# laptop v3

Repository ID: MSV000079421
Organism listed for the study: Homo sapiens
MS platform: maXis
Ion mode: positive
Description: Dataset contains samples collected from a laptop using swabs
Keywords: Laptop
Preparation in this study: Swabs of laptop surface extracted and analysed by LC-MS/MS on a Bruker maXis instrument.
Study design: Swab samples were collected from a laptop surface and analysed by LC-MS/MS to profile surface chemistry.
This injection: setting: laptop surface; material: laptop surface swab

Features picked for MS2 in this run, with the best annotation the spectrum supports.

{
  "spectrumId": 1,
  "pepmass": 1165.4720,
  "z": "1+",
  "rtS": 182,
  "ions": {"187.0741": 1,"219.1022": 1,"233.1168": 2,"237.1119": 2,"249.1130": [100, "C14H17O4+"],"250.1160": 14,"251.1241": 3,"267.1234": [10, "C14H19O5+"],"268.1271": 2}
}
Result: Composition C56H77O26+; not identified further. Class: Lignan glycosides. Estimated probability 1.00.
Possible structures for C28H38O13 [2M+H]+ (probability): Lyoniresinol 9'-glucoside, COc1cc(C2c3c(cc(OC)c(O)c3OC)CC(CO)C2COC2OC(CO)C(O)C(O)C2O)cc(OC)c1O, p=30% | Lyoniresinol 9-glucoside, COc1cc(C2c3c(cc(OC)c(O)c3OC)CC(COC3OC(CO)C(O)C(O)C3O)C2CO)cc(OC)c1O, p=12% | COc1cc(C2c3c(cc(OC)c(OC)c3O)CC(COC3OC(CO)C(O)C(O)C3O)C2CO)cc(O)c1OC, p=3% | other, p=55%

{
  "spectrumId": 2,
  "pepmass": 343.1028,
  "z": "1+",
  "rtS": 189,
  "ions": {"63.0338": 5,"98.9727": 5,"105.0322": 8,"107.0523": 5,"108.0209": 5,"110.0378": 7,"119.0727": 5,"120.0141": 5,"123.0092": 7,"125.0623": 5,"137.0588": [8, "C8H9O2+"],"138.0307": [12, "C7H6O3+•"],"138.0604": 6,"140.0439": 16,"141.0531": 5,"153.0547": [10, "C8H9O3+"],"163.0793": 9,"163.1089": 5,"167.0383": 5,"167.0868": 5,"177.0937": 5,"181.0506": [100, "C9H9O4+"],"182.0543": 11,"209.0847": 5,"241.1132": 5,"247.0646": 5,"255.0674": 6,"341.1947": 6}
}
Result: Composition C15H19O9+; not identified further. Estimated probability 0.94.

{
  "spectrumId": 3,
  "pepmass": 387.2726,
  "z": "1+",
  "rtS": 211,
  "ions": {"178.1203": [24, "C9H17NNaO+"],"179.1227": 3,"194.0842": 1,"205.1311": [100, "C10H18N2NaO+"],"206.1338": 11}
}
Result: Composition C20H36N4NaO2+; not identified further. Estimated probability 0.98.

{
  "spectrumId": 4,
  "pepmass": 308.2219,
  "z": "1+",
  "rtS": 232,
  "ions": {"69.9705": 11,"93.0572": [13, "C6H7N+•"],"119.0880": 12,"122.0590": [77, "C7H8NO+"],"123.0689": 30,"124.1602": 13,"135.0621": 17,"136.0759": [43, "C8H10NO+"],"137.0838": [12, "C8H11NO+•"],"137.1158": 12,"150.0888": 26,"165.0807": 11,"165.1190": 12,"170.8429": 13,"176.1071": [18, "C11H14NO+"],"177.1139": 16,"178.1183": 15,"179.1303": [56, "C11H17NO+•"],"192.1379": [35, "C12H18NO+"],"206.1480": 24,"207.1542": 19,"249.1478": [15, "C15H21O3+ (C3H9N lost)"],"261.2081": [12, "C17H27NO+•"],"262.2160": [21, "C17H28NO+ (CH2O2 lost)"],"263.2275": 14,"290.2101": [100, "C18H28NO2+ (H2O lost)"],"291.2131": 35,"308.2231": [83, "C18H30NO3+ (precursor)"]}
}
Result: Ion C18H30NO3+, likely [M+H]+ of C18H29NO3; structure open. Class: Pyridines and derivatives. Estimated probability 0.92.

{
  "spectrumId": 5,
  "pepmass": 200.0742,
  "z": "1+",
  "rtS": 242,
  "ions": {"74.9307": 12,"91.0241": 6,"91.0533": [100, "C7H7+"],"92.0555": 10,"128.0679": 12,"132.0591": 12,"142.0799": 10,"144.0803": 11,"149.0805": 10,"155.0190": 10,"197.0457": 9}
}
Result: Composition C9H14NO2S+; not identified further. Class: Benzene and substituted derivatives. Estimated probability 0.95.

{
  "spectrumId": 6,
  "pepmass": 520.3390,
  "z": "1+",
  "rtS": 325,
  "ions": {"98.9863": 5,"104.1075": [16, "C5H14NO+"],"117.0741": 4,"118.0768": 4,"125.0002": [24, "C2H6O4P+"],"135.1194": 4,"143.0845": [6, "C11H11+"],"145.0607": 5,"159.1200": 4,"166.0637": [13, "C5H13NO3P+"],"175.0768": 6,"184.0737": [100, "C5H15NO4P+"],"184.1067": 8,"201.1255": 4,"243.1330": 4,"261.1046": 4,"267.1593": 4,"279.1532": 4,"337.3648": 4,"349.2057": 4,"418.2661": 4,"433.2533": 6,"460.3007": 4,"501.3148": 4,"502.3273": [8, "C26H49NO6P+ (H2O lost)"],"517.3142": 10,"517.3680": 4,"518.3411": 8}
}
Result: Level 3: LPC 18:2 | C26H50NO7P | [M+H]+. Double-bond position and branching are not determined.

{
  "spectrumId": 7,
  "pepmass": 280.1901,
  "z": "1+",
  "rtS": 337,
  "ions": {"69.8773": 10,"91.0488": 7,"94.0772": 7,"108.0429": 7,"108.0800": [18, "C7H10N+"],"109.0658": [8, "C7H9O+"],"109.1007": [8, "C8H13+"],"120.0795": 7,"121.0271": 8,"122.0926": 9,"136.0908": 9,"146.0851": 7,"147.0987": 8,"149.0903": 8,"150.0907": [39, "C9H12NO+"],"151.0952": 7,"152.1078": [17, "C9H14NO+"],"153.1113": 8,"164.1060": [8, "C10H14NO+"],"166.0605": 7,"194.0806": [21, "C10H12NO3+ (C6H14 lost)"],"195.0886": [27, "C10H13NO3+•"],"206.0137": 8,"224.1288": [100, "C12H18NO3+ (C4H8 lost)"],"224.1882": 7,"225.1311": 28,"262.1955": 8,"280.1910": [56, "C16H26NO3+ (precursor)"]}
}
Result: Ion C16H26NO3+, likely [M+H]+ of C16H25NO3; structure open. Estimated probability 0.94.

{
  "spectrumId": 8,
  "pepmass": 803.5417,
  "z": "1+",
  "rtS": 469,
  "ions": {"173.1612": 4,"184.0727": 6,"189.0193": 6,"233.1140": [9, "C12H18NaO3+"],"237.9150": 4,"279.1962": [5, "C17H27O3+"],"301.1375": 23,"302.1400": 7,"335.1817": [6, "C17H28NaO5+"],"341.2067": [4, "C20H30NaO3+"],"365.1197": [5, "C16H22NaO8+"],"378.9924": 5,"413.2668": 100,"414.2667": 19,"415.2668": 5,"472.3122": 7,"489.3503": 8,"490.3521": 8,"547.2443": 5,"663.4771": 5,"685.4374": 5,"688.4915": 5,"715.4653": 6,"799.5102": 5,"799.5824": 5,"800.5375": 5,"801.5512": 14,"803.5500": [15, "C48H76NaO8+ (precursor)"]}
}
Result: Composition C48H76NaO8+; not identified further. Estimated probability 0.91.
